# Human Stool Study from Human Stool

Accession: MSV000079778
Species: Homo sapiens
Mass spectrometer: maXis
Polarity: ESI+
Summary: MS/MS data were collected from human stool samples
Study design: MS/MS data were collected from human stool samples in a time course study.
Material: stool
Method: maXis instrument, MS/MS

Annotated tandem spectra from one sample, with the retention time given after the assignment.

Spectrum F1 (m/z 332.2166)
peaks = [(173.1285,100,"C8H17N2O2+"),(128.1076,26,"C7H14NO+"),(174.1320,21),(120.0807,8,"C8H10N+"),(201.1230,7,"C9H17N2O3+"),(245.1894,5),(137.0786,5),(129.1052,5),(175.1294,4),(155.1197,4),(232.1534,4),(132.0964,4),(166.0691,4),(161.0637,4)]
ID: Likely formula C15H29N3O5 ([M+H]+, ion C15H30N3O5+). Retention 205 s.

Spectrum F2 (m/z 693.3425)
peaks = [(279.1333,100),(298.1391,84),(187.1069,40,"C8H15N2O3+"),(215.1010,38),(316.1499,30),(397.2044,25),(299.1430,16),(280.1336,15,"C18H18NO2+"),(317.1498,12),(415.2143,10),(188.1129,8),(398.2124,7,"C15H32N3O9+"),(173.1265,7),(215.1376,6)]
ID: Likely formula C32H48N6O11 ([M+H]+, ion C32H49N6O11+). Class: Polypeptides. Retention 231 s.
Possible structures for C32H48N6O11 [M+H]+ (probability): CC(C)C(NC(=O)C(N)CC(=O)O)C(=O)NC(C(=O)NC(C(=O)N1CCCC1C(=O)NC(Cc1ccc(O)cc1)C(=O)O)C(C)C)C(C)O (in silico), p=0.20 | something else, p=0.80

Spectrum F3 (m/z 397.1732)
peaks = [(351.1669,100,"C21H23N2O3+ (CH2O2 lost)"),(190.0848,92,"C11H12NO2+"),(352.1712,20),(118.0649,19,"C8H8N+"),(164.0701,18,"C9H10NO2+"),(191.0880,9),(397.1737,8,"C22H25N2O5+ (precursor)"),(144.0781,7),(146.0953,7,"C10H12N+"),(131.0699,6,"C6H11O3+"),(119.0681,5),(130.0653,5,"C9H8N+"),(117.0712,4,"C9H9+"),(271.1172,4)]
ID: C22H24N2O5, [M+H]+: Benazeprilat or an isomer (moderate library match). c1cccc2c1CCC(NC(CCc1ccccc1)C(=O)O)C(=O)N2CC(=O)O. Retention 262 s.

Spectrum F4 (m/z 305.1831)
peaks = [(180.1005,100,"C10H14NO2+"),(138.0899,30,"C8H12NO+"),(108.0803,27,"C7H10N+"),(245.1625,26,"C15H21N2O+ (C2H4O2 lost)"),(181.1058,21),(124.0764,19,"C7H10NO+"),(166.0857,19,"C9H12NO2+"),(120.0821,14,"C8H10N+"),(162.0894,12),(121.0879,9),(95.0866,8,"C7H11+"),(167.0929,7),(122.0915,6),(186.1333,5)]
ID: Composition C17H25N2O3+; not identified further. Retention 279 s.

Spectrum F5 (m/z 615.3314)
peaks = [(387.2202,100),(185.0914,64,"C8H13N2O3+"),(201.1219,53),(280.1621,50,"C9H22N5O5+"),(167.0808,45,"C8H11N2O2+"),(157.0974,35,"C7H13N2O2+"),(298.1726,30,"C9H24N5O6+"),(388.2253,25),(229.1146,19,"C5H17N4O6+"),(290.1678,19),(203.1389,16,"C9H19N2O3+"),(202.1223,16),(326.1696,14),(395.1927,13)]
ID: Likely formula C27H46N6O10 ([M+H]+, ion C27H47N6O10+). Class: Polypeptides. Retention 241 s.

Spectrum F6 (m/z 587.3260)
peaks = [(133.0849,100,"C6H13O3+"),(155.0709,45,"C8H11O3+"),(177.1123,40,"C8H17O4+"),(99.0447,32,"C5H7O2+"),(243.1205,25,"C12H19O5+"),(239.1426,22,"C17H19O+"),(307.0044,22),(131.0684,21,"C6H11O3+"),(199.0972,21,"C10H15O4+"),(261.1317,19,"C12H21O6+"),(341.2291,19),(215.1411,19,"C15H19O+"),(129.0517,19),(244.0917,19)]
ID: Composition C26H51O14+; not identified further. This ion alone may not settle the call. Retention 235 s.
